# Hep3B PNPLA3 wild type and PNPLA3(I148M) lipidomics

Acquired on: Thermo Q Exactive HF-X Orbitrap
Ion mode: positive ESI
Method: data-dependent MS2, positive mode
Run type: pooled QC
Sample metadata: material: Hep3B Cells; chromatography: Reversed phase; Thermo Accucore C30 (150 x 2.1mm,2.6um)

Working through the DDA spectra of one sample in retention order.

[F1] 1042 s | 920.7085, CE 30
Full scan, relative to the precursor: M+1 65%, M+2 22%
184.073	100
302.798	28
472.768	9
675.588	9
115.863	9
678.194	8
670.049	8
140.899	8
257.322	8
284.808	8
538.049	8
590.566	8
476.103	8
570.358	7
[M+H]+ of PC 46:5, C54H98NO8P (rule-based lipid annotation). Only the total of carbons and double bonds is known.
Peak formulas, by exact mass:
  m/z 184.073 C5H15NO4P+
  m/z 570.358 C30H53NO7P+

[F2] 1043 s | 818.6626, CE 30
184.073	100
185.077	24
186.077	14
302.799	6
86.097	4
Ion C46H93NO8P+, likely [M+H]+ of C46H92NO8P; structure open. Confidence 0.98.
Peak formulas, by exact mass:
  m/z 184.073 C5H15NO4P+

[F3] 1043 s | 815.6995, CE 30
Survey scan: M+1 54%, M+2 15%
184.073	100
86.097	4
[M+H]+ of SM 42:1;O2, C47H95N2O6P. Confidence 0.92.
Peak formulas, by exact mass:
  m/z 86.097 C5H12N+
  m/z 184.073 C5H15NO4P+

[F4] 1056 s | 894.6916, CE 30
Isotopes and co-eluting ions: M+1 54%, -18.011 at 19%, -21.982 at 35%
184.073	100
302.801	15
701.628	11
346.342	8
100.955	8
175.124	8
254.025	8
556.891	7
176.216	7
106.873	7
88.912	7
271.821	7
[M+H]+ of PC 44:4, C52H96NO8P (rule-based lipid annotation).
Peak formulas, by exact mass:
  m/z 184.073 C5H15NO4P+

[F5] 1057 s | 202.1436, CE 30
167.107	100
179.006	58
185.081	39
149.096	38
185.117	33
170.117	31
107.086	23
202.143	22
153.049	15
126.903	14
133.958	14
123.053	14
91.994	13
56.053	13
Composition C10H20NO3+; not identified further. Confidence 0.98.
Peak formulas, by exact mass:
  m/z 107.086 C8H11+ loss of C2H9NO3
  m/z 149.096 C10H13O+ loss of 2 H2O + NH3
  m/z 167.107 C10H15O2+ loss of H2O + NH3
  m/z 170.117 C9H16NO2+ loss of CH4O
  m/z 185.117 C10H17O3+ loss of NH3
  m/z 202.143 C10H20NO3+ precursor

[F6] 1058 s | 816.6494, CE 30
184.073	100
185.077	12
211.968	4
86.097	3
Ion C46H91NO8P+, likely [M+H]+ of C46H90NO8P; structure open. Confidence 1.00.
Peak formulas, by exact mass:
  m/z 184.073 C5H15NO4P+

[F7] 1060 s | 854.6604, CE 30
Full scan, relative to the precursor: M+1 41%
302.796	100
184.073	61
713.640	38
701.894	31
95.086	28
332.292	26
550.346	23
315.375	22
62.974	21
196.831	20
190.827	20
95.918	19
The ion is best explained as C49H93NO8P+.
Peak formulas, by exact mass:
  m/z 95.086 C7H11+
  m/z 184.073 C5H15NO4P+

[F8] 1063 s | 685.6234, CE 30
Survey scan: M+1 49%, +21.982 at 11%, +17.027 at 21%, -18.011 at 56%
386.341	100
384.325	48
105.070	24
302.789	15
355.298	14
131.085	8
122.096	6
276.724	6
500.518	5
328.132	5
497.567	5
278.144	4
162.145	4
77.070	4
Not annotated.
